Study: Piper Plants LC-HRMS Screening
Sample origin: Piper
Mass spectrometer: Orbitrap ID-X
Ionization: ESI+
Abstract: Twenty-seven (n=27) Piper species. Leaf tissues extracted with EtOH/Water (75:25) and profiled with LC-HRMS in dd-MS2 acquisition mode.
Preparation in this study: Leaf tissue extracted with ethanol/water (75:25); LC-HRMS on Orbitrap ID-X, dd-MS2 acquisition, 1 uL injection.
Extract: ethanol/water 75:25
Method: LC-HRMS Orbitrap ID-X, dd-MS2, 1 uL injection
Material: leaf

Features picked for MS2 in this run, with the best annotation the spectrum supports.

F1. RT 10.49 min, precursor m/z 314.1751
[69.0696, 67] <C5H9+>
[84.0805, 32]
[86.0961, 117] <C5H12N+>
[103.0539, 251] <C8H7+>
[112.0755, 135] <C6H10NO+>
[131.0489, 999] <C9H7O+ loss of C10H17NO2>
[135.0440, 84] <C8H7O2+ loss of C11H17NO>
[138.0913, 150] <C8H12NO+ loss of C11H12O2>
[161.0597, 282] <C10H9O2+ loss of C9H15NO>
Interpretation: The ion is C19H24NO3+. Likely class: Benzodioxoles. Estimated probability 1.00.

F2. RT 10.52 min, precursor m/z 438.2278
[68.0494, 53] <C4H6N+>
[69.0334, 71] <C4H5O+>
[70.0650, 37]
[96.0443, 202] <C5H6NO+>
[121.0646, 35]
[122.0599, 35]
[138.0912, 834] <C8H12NO+>
[161.0595, 594] <C10H9O2+>
[173.0961, 42] <C12H13O+>
[221.0808, 161] <C12H13O4+>
[230.1175, 999] <C14H16NO2+>
[290.1385, 30]
Interpretation: The ion is C26H32NO5+. Estimated probability 0.96.

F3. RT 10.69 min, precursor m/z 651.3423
[98.0599, 338] <C5H8NO+>
[103.0540, 37]
[131.0491, 142] <C9H7O+>
[137.0835, 31]
[161.0595, 179] <C10H9O2+>
[165.1147, 463] <C10H15NO+•>
[227.1068, 62] <C15H15O2+>
[255.1009, 55] <C16H15O3+>
[326.1743, 999] <C20H24NO3+>
Interpretation: The ion is C40H47N2O6+. Likely class: Benzodioxoles. Estimated probability 0.96.

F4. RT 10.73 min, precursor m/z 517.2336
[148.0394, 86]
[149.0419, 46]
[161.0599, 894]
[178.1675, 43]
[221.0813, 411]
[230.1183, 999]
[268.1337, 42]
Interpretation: Not annotated.

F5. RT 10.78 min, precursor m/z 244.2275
[55.0540, 45] <C4H7+ loss of C10H23NO2>
[57.0697, 267] <C4H9+ loss of C10H21NO2>
[62.0598, 668] <C2H8NO+ loss of C12H22O>
[67.0539, 124] <C5H7+ loss of C9H23NO2>
[71.0853, 67] <C5H11+ loss of C9H19NO2>
[81.0695, 49] <C6H9+ loss of C8H21NO2>
[82.0284, 411]
[82.0648, 130] <C5H8N+ loss of C9H22O2>
[95.0853, 97] <C7H11+ loss of C7H19NO2>
[109.1007, 43] <C8H13+ loss of C6H17NO2>
[110.0598, 155]
[121.0644, 62]
[133.0645, 310]
[161.0597, 999]
[163.0750, 48]
Interpretation: N-acylethanolamine; NAE 12:0; C14H29NO2; [M+H]+.

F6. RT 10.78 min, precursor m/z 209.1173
[91.0540, 632] <C7H7+ loss of C5H10O3>
[93.0697, 89] <C7H9+ loss of C5H8O3>
[95.0489, 157] <C6H7O+ loss of C6H10O2>
[108.0568, 121] <C7H8O+•>
[109.0646, 117] <C7H9O+ loss of C5H8O2>
[115.0541, 75] <C9H7+ loss of C3H10O3>
[117.0697, 81] <C9H9+ loss of C3H8O3>
[119.0490, 108] <C8H7O+ loss of C4H10O2>
[121.0646, 936] <C8H9O+ loss of C4H8O2>
[123.0803, 441] <C8H11O+ loss of C4H6O2>
[136.0518, 559] <C8H8O2+•>
[137.0596, 85] <C8H9O2+ loss of C4H8O>
[139.0752, 934] <C8H11O2+ loss of C4H6O>
[147.0803, 98] <C10H11O+ loss of C2H6O2>
[151.0753, 542] <C9H11O2+ loss of C3H6O>
[163.0753, 73] <C10H11O2+ loss of C2H6O>
[165.0546, 83] <C9H9O3+ loss of C3H8>
[169.0860, 101] <C9H13O3+ loss of C3H4>
[178.0989, 79]
[179.0702, 207] <C10H11O3+ loss of C2H6>
[181.0859, 999] <C10H13O3+ loss of C2H4>
[194.0937, 95]
Interpretation: The ion is C12H17O3+. Estimated probability 1.00.

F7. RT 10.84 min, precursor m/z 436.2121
[98.0598, 165] <C5H8NO+>
[121.0646, 999] <C8H9O+>
[151.0753, 752] <C9H11O2+>
[159.0803, 126] <C11H11O+>
[166.0858, 32]
[173.0964, 62] <C12H13O+>
[189.0913, 43] <C12H13O2+>
[201.0910, 105] <C13H13O2+>
[203.1073, 63] <C13H15O2+>
[231.1024, 78]
[257.1181, 103]
[297.1497, 124] <C22H19N+•>
Interpretation: The ion is C26H30NO5+. Estimated probability 0.93.

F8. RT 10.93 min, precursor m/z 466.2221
[98.0599, 88] <C5H8NO+>
[121.0646, 813] <C8H9O+>
[151.0753, 80] <C9H11O2+>
[159.0803, 95] <C11H11O+>
[173.0963, 54] <C12H13O+>
[181.0858, 999] <C10H13O3+>
[201.0909, 251] <C13H13O2+>
[233.1174, 36]
[287.1282, 54] <C17H19O4+ loss of C10H13NO2>
[327.1588, 67] <C20H23O4+ loss of C7H9NO2>
Interpretation: The ion is C27H32NO6+. Estimated probability 0.94.

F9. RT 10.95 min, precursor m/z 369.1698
[91.0538, 32]
[121.0646, 999] <C8H9O+>
[133.0645, 68] <C9H9O+>
[135.0439, 70] <C8H7O2+>
[147.0801, 119] <C10H11O+>
[151.0751, 58] <C9H11O2+>
[158.0729, 70]
[159.0804, 302] <C11H11O+>
[161.0959, 82] <C11H13O+>
[166.0622, 37]
[168.0784, 37]
[173.0962, 172] <C12H13O+ loss of C10H12O4>
[181.0861, 282] <C10H13O3+ loss of C12H12O2>
[190.0990, 48]
[195.1019, 50] <C11H15O3+ loss of C11H10O2>
[201.0909, 216] <C13H13O2+ loss of C9H12O3>
[202.0986, 58]
[219.1024, 56]
[221.1172, 41] <C13H17O3+ loss of C9H8O2>
[233.1182, 62]
[296.1411, 40]
Interpretation: Tentative composition C22H25O5+. Estimated probability 0.81.

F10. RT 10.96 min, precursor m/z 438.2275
[68.0493, 41] <C4H6N+>
[96.0441, 103] <C5H6NO+>
[122.0599, 41] <C7H8NO+>
[161.0594, 671] <C10H9O2+>
[230.1175, 999] <C14H16NO2+>
Interpretation: The ion is C26H32NO5+. Estimated probability 0.96.

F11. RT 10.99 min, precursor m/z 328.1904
[67.0539, 32]
[68.0617, 54]
[72.0804, 33]
[103.0539, 250] <C8H7+>
[131.0489, 999] <C9H7O+ loss of C11H19NO2>
[135.0440, 103] <C8H7O2+ loss of C12H19NO>
[152.1070, 39]
[161.0598, 267] <C10H9O2+ loss of C10H17NO>
[167.1307, 42]
Interpretation: The ion is C20H26NO3+. Likely class: Benzodioxoles. Estimated probability 1.00.

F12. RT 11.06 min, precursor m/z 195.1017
[67.0539, 54] <C5H7+ loss of C6H8O3>
[68.9424, 110]
[71.9290, 141]
[71.9400, 527]
[77.0388, 75] <C6H5+ loss of C5H10O3>
[79.0539, 242] <C6H7+ loss of C5H8O3>
[89.0594, 140]
[89.9507, 80]
[91.0540, 214] <C7H7+ loss of C4H8O3>
[95.0489, 821] <C6H7O+ loss of C5H8O2>
[103.0542, 177] <C8H7+ loss of C3H8O3>
[105.0698, 189] <C8H9+ loss of C3H6O3>
[107.0489, 999] <C7H7O+ loss of C4H8O2>
[112.9666, 123]
[115.0541, 134] <C9H7+ loss of C2H8O3>
[121.0284, 167] <C7H5O2+ loss of C4H10O>
[130.9665, 63]
[135.0804, 105] <C9H11O+ loss of C2H4O2>
[136.0471, 137]
[138.0645, 66]
[149.0600, 69] <C9H9O2+ loss of C2H6O>
[167.0705, 117] <C9H11O3+ loss of C2H4>
Interpretation: C11H15O3+; most likely C11H14O3 as [M+H]+. No structure assigned. Estimated probability 0.94.
